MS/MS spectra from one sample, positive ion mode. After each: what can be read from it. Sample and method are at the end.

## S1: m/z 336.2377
101.0600 8 C5H9O2+
111.0443 20 C6H7O2+
129.0547 24 C6H9O3+
147.0651 25 C6H11O4+
155.0705 7 C8H11O3+
173.0809 100 C8H13O4+
255.1387 7
273.1477 5
300.1635 6
301.1077 5
301.1434 10
318.1359 6
318.1712 9
319.1547 20
What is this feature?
Ion C16H34NO6+, likely [M+NH4]+ of C16H30O6; structure open. Estimated probability 0.90. Elutes at 328 s.

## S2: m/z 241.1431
107.0858 100 C8H11+
119.0857 47 C9H11+
121.1013 36 C9H13+
123.0806 42 C8H11O+
125.0962 75 C8H13O+
145.1012 32 C11H13+ (loss of C2H8O4)
159.1167 53 C12H15+ (loss of CH6O4)
163.1117 80 C11H15O+ (loss of C2H6O3)
165.0908 36 C10H13O2+ (loss of C3H8O2)
177.1274 46 C12H17O+ (loss of CH2O2 + H2O)
181.1222 47 C11H17O2+ (loss of C2H4O2)
205.1222 84 C13H17O2+ (loss of 2 H2O)
223.1325 73 C13H19O3+ (loss of H2O)
241.1422 34 precursor
What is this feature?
The ion is C13H21O4+. Estimated probability 1.00. Elutes at 329 s.

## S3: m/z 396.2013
269.1539 25 C18H21O2+
287.1279 22 C17H19O4+
287.1646 27 C18H23O3+
297.1485 44 C19H21O3+ (loss of CH9NO4)
315.1223 31 C18H19O5+ (loss of C2H11NO2)
315.1595 63 C19H23O4+ (loss of CH7NO3)
333.1331 30 C18H21O6+ (loss of C2H9NO)
333.1704 31 C19H25O5+ (loss of CH5NO2)
343.1169 20
343.1542 60 C20H23O5+ (loss of 2 H2O + NH3)
361.1271 45
361.1648 100 C20H25O6+ (loss of H2O + NH3)
379.1372 43
379.1761 74 C20H27O7+ (loss of NH3)
Which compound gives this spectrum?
The ion is C20H30NO7+. Estimated probability 1.00. Elutes at 342 s.

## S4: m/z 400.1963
255.1383 24 C17H19O2+
259.1332 22 C16H19O3+
273.1488 29 C17H21O3+
283.1332 20 C18H19O3+
291.1594 19 C17H23O4+
301.1438 51 C18H21O4+ (loss of CH9NO4)
319.1544 57 C18H23O5+ (loss of CH7NO3)
329.1385 31 C19H21O5+ (loss of H9NO3)
329.1754 20
337.1649 32 C18H25O6+ (loss of CH5NO2)
347.1490 69 C19H23O6+ (loss of 2 H2O + NH3)
347.1863 24
365.1596 100 C19H25O7+ (loss of H2O + NH3)
383.1719 30
Identity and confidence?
Ion C19H30NO8+, likely [M+NH4]+ of C19H26O8; structure open. Estimated probability 0.94. Elutes at 332 s.

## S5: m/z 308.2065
83.0496 5 C5H7O+
101.0601 37 C5H9O2+
111.0443 51 C6H7O2+
129.0546 82 C6H9O3+
147.0651 100 C6H11O4+
201.1119 9
Best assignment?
The ion is C14H30NO6+. Estimated probability 1.00. Elutes at 328 s.

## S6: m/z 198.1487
86.0971 3 C5H12N+
107.0859 4 C8H11+ (loss of C3H9NO2)
109.1015 6 C8H13+ (loss of C3H7NO2)
110.0966 6 C7H12N+ (loss of C4H8O2)
136.0215 5
137.0961 3 C9H13O+ (loss of C2H7NO)
138.0910 4 C8H12NO+ (loss of C3H8O)
152.1433 21 C10H18N+ (loss of CH2O2)
153.0912 3 C9H13O2+ (loss of C2H7N)
170.1174 3 C9H16NO2+ (loss of C2H4)
170.1539 7 C10H20NO+ (loss of CO)
179.9936 7
180.1382 66 C11H18NO+ (loss of H2O)
198.1488 100 precursor
Best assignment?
The ion is C11H20NO2+. Estimated probability 1.00. Elutes at 330 s.

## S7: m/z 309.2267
99.0808 6 C6H11O+
101.0600 7 C5H9O2+
111.0443 9 C6H7O2+
112.0477 5
115.0756 6 C6H11O2+
117.0912 100 C6H13O2+
129.0546 14 C6H9O3+
130.0580 10
147.0652 17 C6H11O4+
148.0684 13
175.1329 18 C9H19O3+
273.1487 5
291.1592 7
309.2263 7 precursor
What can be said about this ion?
Ion C15H33O6+, likely [M+H]+ of C15H32O6; structure open. Estimated probability 0.99. Elutes at 330 s.

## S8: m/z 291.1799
83.0496 8 C5H7O+
101.0600 60 C5H9O2+
111.0442 67 C6H7O2+
129.0546 100 C6H9O3+
147.0650 100 C6H11O4+
201.1119 7 C10H17O4+ (loss of C4H10O2)
Annotation?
Ion C14H27O6+, likely [M+H]+ of C14H26O6; structure open. Likely class: Fatty Acyls. Estimated probability 0.99. Elutes at 327 s.

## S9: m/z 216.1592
79.0548 3
100.0759 3
107.0858 16 C8H11+
121.1014 4
125.0961 12 C8H13O+ (loss of C3H9NO2)
135.0804 11 C9H11O+ (loss of C2H11NO2)
153.0909 18 C9H13O2+ (loss of C2H9NO)
163.1118 4
170.1539 29 C10H20NO+ (loss of CH2O2)
180.1383 4
181.1222 7 C11H17O2+ (loss of H2O + NH3)
198.1488 100 C11H20NO2+ (loss of H2O)
216.1590 3 precursor
Annotation?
Ion C11H22NO3+, likely [M+H]+ of C11H21NO3; structure open. Estimated probability 0.80. Elutes at 329 s.
Chance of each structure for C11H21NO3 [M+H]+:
  19% CN(C)C(=O)CCCCCCCC(=O)O (in silico)
  81% not listed

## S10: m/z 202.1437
79.0548 9 C6H7+
83.0860 12 C6H11+
93.0703 5 C7H9+
97.1016 38 C7H13+
100.1124 11 C6H14N+
107.0858 33 C8H11+ (loss of C2H9NO3)
124.1122 11 C8H14N+ (loss of C2H6O3)
125.0962 53 C8H13O+ (loss of C2H7NO2)
135.0804 27 C9H11O+ (loss of CH9NO2)
142.1226 20 C8H16NO+ (loss of C2H4O2)
152.1069 14 C9H14NO+ (loss of CH6O2)
153.0909 22 C9H13O2+ (loss of CH7NO)
170.1174 100 C9H16NO2+ (loss of CH4O)
171.1013 4 C9H15O3+ (loss of CH5N)
Identity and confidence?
The ion is C10H20NO3+. Likely class: Fatty Acyls. Estimated probability 1.00. Elutes at 334 s.

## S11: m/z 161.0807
83.0497 28 C5H7O+ (loss of C2H6O3)
97.0652 12 C6H9O+ (loss of CH2O2 + H2O)
101.0601 13 C5H9O2+ (loss of C2H4O2)
105.0702 4
111.0443 74 C6H7O2+ (loss of CH6O2)
115.0756 100 C6H11O2+ (loss of CH2O2)
129.0547 51 C6H9O3+ (loss of CH4O)
143.0702 16 C7H11O3+ (loss of H2O)
161.0807 11 precursor
What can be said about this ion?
The ion is C7H13O4+. Estimated probability 1.00. Elutes at 337 s.

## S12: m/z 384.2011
243.1376 28 C16H19O2+
257.1528 32 C17H21O2+
285.1483 53 C18H21O3+ (loss of CH9NO4)
303.1224 46 C17H19O5+ (loss of C2H11NO2)
303.1589 67 C18H23O4+ (loss of CH7NO3)
313.1429 34 C19H21O4+ (loss of H9NO3)
321.1328 42 C17H21O6+ (loss of C2H9NO)
321.1700 34 C18H25O5+ (loss of CH5NO2)
331.1165 37
331.1536 86 C19H23O5+ (loss of 2 H2O + NH3)
349.1272 86
349.1645 100 C19H25O6+ (loss of H2O + NH3)
367.1376 50
367.1751 47 C19H27O7+ (loss of NH3)
Best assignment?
Ion C19H30NO7+, likely [M+NH4]+ of C19H26O7; structure open. Estimated probability 0.97. Elutes at 331 s.

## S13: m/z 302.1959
97.0652 3
161.1325 6 C12H17+
171.1166 4 C13H15+
188.1433 10 C13H18N+
189.1273 5 C13H17O+
206.1538 81 C13H20NO+ (loss of C2H8O4)
207.1379 4
221.1177 4
224.1644 36 C13H22NO2+ (loss of C2H6O3)
239.1273 3
242.1749 100 C13H24NO3+ (loss of C2H4O2)
249.1486 3
267.1225 6
284.1856 4 C15H26NO4+ (loss of H2O)
What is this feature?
The ion is C15H28NO5+. Estimated probability 0.98. Elutes at 331 s.

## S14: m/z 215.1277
81.0705 7 C6H9+
95.0860 14 C7H11+
105.0702 20 C8H9+
109.1015 7 C8H13+
111.0443 12 C6H7O2+
115.0756 6 C6H11O2+
123.0806 80 C8H11O+ (loss of C3H8O3)
129.0548 8 C6H9O3+ (loss of C5H10O)
133.0648 8 C9H9O+ (loss of C2H10O3)
133.1011 6 C10H13+ (loss of CH6O4)
143.0703 5 C7H11O3+ (loss of C4H8O)
151.0754 100 C9H11O2+ (loss of C2H8O2)
151.1115 8 C10H15O+ (loss of CH2O2 + H2O)
197.0753 6
Best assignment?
Ion C11H19O4+, likely [M+H]+ of C11H18O4; structure open. Estimated probability 0.90. Elutes at 337 s.
Chance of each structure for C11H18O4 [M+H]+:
  11% COC(=O)CCC=CCCCC(=O)OC (in silico)
  9% dimethyl 2-(4-methylpent-4-enyl)propanedioate, C=C(C)CCCC(C(=O)OC)C(=O)OC
  4% dimethyl (Z)-3-methyloct-2-enedioate, COC(=O)C=C(C)CCCCC(=O)OC
  76% not listed

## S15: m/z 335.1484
107.0859 17 C8H11+
109.0652 18 C7H9O+
119.0857 18 C9H11+
133.1015 19 C10H13+
145.1012 20 C11H13+
157.1014 18 C12H13+
171.1167 18 C13H15+
271.1335 25 C17H19O3+ (loss of CH2O2 + H2O)
271.1675 19
289.1446 25 C17H21O4+ (loss of CH2O2)
299.1645 22
317.1391 32 C18H21O5+ (loss of H2O)
317.1753 28
335.1476 100 precursor
Which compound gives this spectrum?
The ion is C18H23O6+. Estimated probability 1.00. Elutes at 342 s.

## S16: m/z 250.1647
83.0497 7 C5H7O+
97.0652 5 C6H9O+
101.0601 3
111.0443 48 C6H7O2+
115.0756 32 C6H11O2+
129.0547 22 C6H9O3+
143.0703 81
161.0808 100 C7H13O4+ (loss of C4H11NO)
Annotation?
Ion C11H24NO5+, likely [M+NH4]+ of C11H20O5; structure open. Estimated probability 0.99. Elutes at 337 s.
Chance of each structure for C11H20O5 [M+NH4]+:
  11% 7-(4-hydroxybutoxy)-7-oxoheptanoic acid, O=C(O)CCCCCC(=O)OCCCCO
  8% 6-O-(4-hydroxybutyl) 1-O-methyl hexanedioate, COC(=O)CCCCC(=O)OCCCCO
  81% not listed

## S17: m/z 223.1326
83.0861 18 C6H11+
107.0858 49 C8H11+
119.0856 16 C9H11+
121.1014 19 C9H13+
125.0962 27 C8H13O+ (loss of C5H6O2)
145.1011 23 C11H13+ (loss of C2H6O3)
149.0597 16 C9H9O2+ (loss of C4H10O)
159.1168 24
163.1116 36 C11H15O+ (loss of C2H4O2)
167.0704 22 C9H11O3+ (loss of C4H8)
177.1272 15 C12H17O+ (loss of CH2O2)
181.1222 20
205.1222 56 C13H17O2+ (loss of H2O)
223.1325 100 precursor
Best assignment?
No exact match. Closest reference: 2-(6-hydroxy-6-methyloctyl)-2H-furan-5-one, CCC(C)(O)CCCCCC1C=CC(=O)O1 ([M+H-H2O]+ 209.1536), shifted by +13.9793 (+O -H2). (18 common, 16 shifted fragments) Ion formula C13H19O3+. The formula is firmer than the structure. Elutes at 341 s.

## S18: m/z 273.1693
83.0497 24 C5H7O+
93.0704 7 C7H9+
101.0601 61 C5H9O2+
109.1015 10 C8H13+
111.0443 100 C6H7O2+
119.0857 9 C9H11+
121.0651 8 C8H9O+
129.0547 79 C6H9O3+
137.0960 17 C9H13O+
147.0651 39 C6H11O4+
155.1066 7 C9H15O2+
165.0911 14
183.1017 49 C10H15O3+ (loss of C4H10O2)
201.1125 18 C10H17O4+ (loss of C4H8O)
Which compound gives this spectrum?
The ion is C14H25O5+. Estimated probability 0.98. Elutes at 330 s.

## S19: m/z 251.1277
111.0443 12 C6H7O2+
144.0736 13
145.1011 19 C11H13+
149.0596 13 C9H9O2+
162.0841 16
163.1118 13 C11H15O+ (loss of C3H4O3)
173.0960 13 C12H13O+ (loss of C2H6O3)
177.0546 13 C10H9O3+ (loss of C4H10O)
187.1117 13 C13H15O+ (loss of CH2O2 + H2O)
191.1065 16 C12H15O2+ (loss of C2H4O2)
195.0651 33 C10H11O4+ (loss of C4H8)
205.1222 19 C13H17O2+ (loss of CH2O2)
233.1169 31 C14H17O3+ (loss of H2O)
251.1272 100 precursor
Best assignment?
Ion C14H19O4+, likely [M+H]+ of C14H18O4; structure open. Estimated probability 0.77. Elutes at 334 s.

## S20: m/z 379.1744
157.1009 17 C12H13+
171.1166 22 C13H15+
229.1218 17 C15H17O2+
255.1375 19 C17H19O2+
269.1528 20
273.1482 17 C17H21O3+
297.1487 22 C19H21O3+ (loss of CH6O4)
301.1438 16 C18H21O4+ (loss of C2H6O3)
315.1591 40 C19H23O4+ (loss of CH2O2 + H2O)
333.1697 16 C19H25O5+ (loss of CH2O2)
343.1542 31 C20H23O5+ (loss of 2 H2O)
361.1263 21
361.1650 50 C20H25O6+ (loss of H2O)
379.1733 100 precursor
Identity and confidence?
Ion C20H27O7+, likely [M+H]+ of C20H26O7; structure open. Estimated probability 0.92. Elutes at 328 s.

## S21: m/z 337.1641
107.0858 22 C8H11+
109.0651 22 C7H9O+
159.1166 20 C12H15+
171.1166 21 C13H15+
185.1326 21 C14H17+
231.1382 26 C15H19O2+
245.1541 22 C16H21O2+ (loss of C2H4O4)
255.1378 23 C17H19O2+ (loss of CH6O4)
273.1485 37 C17H21O3+ (loss of CH2O2 + H2O)
286.0097 31
291.1586 26 C17H23O4+ (loss of CH2O2)
301.1437 28 C18H21O4+ (loss of 2 H2O)
319.1542 51 C18H23O5+ (loss of H2O)
337.1631 100 precursor
What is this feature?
Ion C18H25O6+, likely [M+H]+ of C18H24O6; structure open. Estimated probability 0.96. Elutes at 338 s.

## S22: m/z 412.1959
257.1540 20 C17H21O2+
271.1329 26 C17H19O3+
285.1487 28 C18H21O3+
303.1594 25 C18H23O4+
313.1432 52 C19H21O4+ (loss of CH9NO4)
317.1387 25 C18H21O5+ (loss of C2H9NO3)
331.1538 69 C19H23O5+ (loss of CH7NO3)
341.1384 26 C20H21O5+ (loss of H9NO3)
349.1652 40 C19H25O6+ (loss of CH5NO2)
359.1488 69 C20H23O6+ (loss of 2 H2O + NH3)
359.1863 22
377.1208 20
377.1594 100 C20H25O7+ (loss of H2O + NH3)
395.1719 64
Identity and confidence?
Ion C20H30NO8+, likely [M+NH4]+ of C20H26O8; structure open. Estimated probability 0.98. Elutes at 333 s.

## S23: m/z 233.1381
83.0497 20 C5H7O+
95.0859 5 C7H11+
97.0652 13 C6H9O+
101.0601 11 C5H9O2+
105.0702 12 C8H9+
111.0443 100 C6H7O2+
115.0755 93 C6H11O2+
123.0805 42 C8H11O+
129.0547 58 C6H9O3+
143.0702 89 C7H11O3+ (loss of C4H10O2)
147.0651 5 C6H11O4+ (loss of C5H10O)
151.0753 84 C9H11O2+ (loss of C2H10O3)
161.0807 88 C7H13O4+ (loss of C4H8O)
183.1015 13 C10H15O3+ (loss of CH6O2)
What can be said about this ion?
Ion C11H21O5+, likely [M+H]+ of C11H20O5; structure open. Estimated probability 0.99. Elutes at 335 s.
Chance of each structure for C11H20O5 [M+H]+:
  15% 6-O-(4-hydroxybutyl) 1-O-methyl hexanedioate, COC(=O)CCCCC(=O)OCCCCO
  9% 7-(4-hydroxybutoxy)-7-oxoheptanoic acid, O=C(O)CCCCCC(=O)OCCCCO
  4% 7-(3-hydroxybutoxy)-7-oxoheptanoic acid, CC(O)CCOC(=O)CCCCCC(=O)O
  72% not listed

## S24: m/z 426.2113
299.1642 36 C19H23O3+
327.1226 29 C19H19O5+ (loss of C2H13NO3)
327.1593 71 C20H23O4+ (loss of CH9NO4)
345.1328 63 C19H21O6+ (loss of C2H11NO2)
345.1702 75 C20H25O5+ (loss of CH7NO3)
355.1545 39 C21H23O5+ (loss of H9NO3)
363.1412 43
363.1833 38
373.1270 43
373.1651 74 C21H25O6+ (loss of 2 H2O + NH3)
391.1369 89
391.1764 100 C21H27O7+ (loss of H2O + NH3)
409.1393 56
409.1968 45
Best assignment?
Ion C21H32NO8+, likely [M+NH4]+ of C21H28O8; structure open. Estimated probability 0.93. Elutes at 328 s.

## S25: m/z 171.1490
83.0861 15 C6H11+ (loss of C3H8N2O)
89.0714 84 C3H9N2O+ (loss of C6H10)
100.1125 12 C6H14N+ (loss of C3H5NO)
171.1491 100 precursor
What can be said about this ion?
Ion C9H19N2O+, likely [M+H]+ of C9H18N2O; structure open. Estimated probability 0.94. Elutes at 332 s.
Chance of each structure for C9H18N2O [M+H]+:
  8% 2-amino-N-cyclohexylpropanamide, CC(N)C(=O)NC1CCCCC1
  4% 2-(methylamino)-N-(1-methylcyclopentyl)acetamide, CNCC(=O)NC1(C)CCCC1
  4% 1-Cyclohexyl-3-ethylurea, CCNC(=O)NC1CCCCC1
  84% not listed

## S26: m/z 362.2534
76.0399 80 C2H6NO2+
81.0704 54 C6H9+
95.0859 79 C7H11+
107.0859 22 C8H11+
109.1015 69 C8H13+
121.1013 31 C9H13+
135.1168 27 C10H15+
215.1793 38 C16H23+
233.1897 52 C16H25O+
251.2004 100 C16H27O2+
274.1261 25
280.2269 35 C17H30NO2+ (loss of CH6O4)
308.2218 43 C18H30NO3+ (loss of 3 H2O)
326.2324 66 C18H32NO4+ (loss of 2 H2O)
Which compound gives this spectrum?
Ion C18H36NO6+, likely [M+H]+ of C18H35NO6; structure open. Likely class: Carboxylic acids and derivatives. Estimated probability 0.98. Elutes at 326 s.
Chance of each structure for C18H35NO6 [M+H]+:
  16% O=C(O)CNC(=O)CCCCCCCC(O)C(O)CCCCCCO (in silico)
  84% not listed

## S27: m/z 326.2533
115.0756 9 C6H11O2+
117.0913 100 C6H13O2+
175.1329 29 C9H19O3+
193.1436 8 C9H21O4+
213.9811 16
245.1171 11
263.1280 11
273.1123 8
279.8738 16
291.1229 21
291.1589 9
294.8972 46
309.1332 21
309.2271 43 C15H33O6+ (loss of NH3)
Best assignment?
Ion C15H36NO6+, likely [M+NH4]+ of C15H32O6; structure open. Likely class: Organooxygen compounds. Estimated probability 0.97. Elutes at 331 s.

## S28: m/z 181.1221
79.0547 13 C6H7+
93.0703 32 C7H9+ (loss of C4H8O2)
95.0859 18 C7H11+ (loss of C4H6O2)
97.0651 13 C6H9O+ (loss of C5H8O)
105.0702 12 C8H9+ (loss of C3H8O2)
107.0858 46 C8H11+ (loss of C3H6O2)
121.1013 100 C9H13+ (loss of C2H4O2)
123.0806 69 C8H11O+ (loss of C3H6O)
125.0598 18 C7H9O2+ (loss of C4H8)
135.0805 13 C9H11O+ (loss of C2H6O)
135.1168 36 C10H15+ (loss of CH2O2)
145.1011 15 C11H13+ (loss of 2 H2O)
163.1116 57 C11H15O+ (loss of H2O)
181.1219 55 precursor
What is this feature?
The ion is C11H17O2+. Estimated probability 1.00. Elutes at 338 s.

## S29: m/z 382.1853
217.1223 17 C14H17O2+
255.1381 25 C17H19O2+
273.1488 18 C17H21O3+
283.1331 28 C18H19O3+ (loss of CH9NO4)
283.1689 16
301.1438 54 C18H21O4+ (loss of CH7NO3)
301.1796 17
319.1543 44 C18H23O5+ (loss of CH5NO2)
329.1382 48 C19H21O5+ (loss of 2 H2O + NH3)
329.1753 35
347.1491 100 C19H23O6+ (loss of H2O + NH3)
347.1865 32
365.1599 69 C19H25O7+ (loss of NH3)
382.1873 26 precursor
What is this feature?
The ion is C19H28NO7+. Estimated probability 1.00. Elutes at 342 s.

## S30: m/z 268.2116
83.0862 4 C6H11+
89.0602 100 C4H9O2+ (*CCOCCO)
101.0965 9 C6H13O+ (*CCOCCCC)
107.0707 4
126.0915 19
133.0860 37 C6H13O3+ (*CCOCCOCCO)
145.1222 18 C8H17O2+ (*CCOCCOCCCC)
151.0965 3
177.1122 8
195.1226 19 C8H19O5+ (*OCCOCCOCCOCCO)
233.1173 4
250.1620 5
251.1289 8
251.1851 60 C12H27O5+ (loss of NH3)
What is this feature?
C12H26O5, seen as [M+NH4]+; assigned to Tetraethyleneglycol monobutyl ether, CCCCOCCOCCOCCOCCO. Likely class: Organooxygen compounds. Estimated probability 0.90. Elutes at 339 s.
Chance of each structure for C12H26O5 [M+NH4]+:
  90% Tetraethyleneglycol monobutyl ether, CCCCOCCOCCOCCOCCO
  10% not listed

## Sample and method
Source given for the study: environmental samples
Acquired on: Q Exactive
Method: C18 reverse phase, Q Exactive
Material: seawater dissolved organic matter
Setting: nearshore
Depth (m): 10
Extract: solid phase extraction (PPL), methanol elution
Project: DOM samples from Aruba 2019
Repository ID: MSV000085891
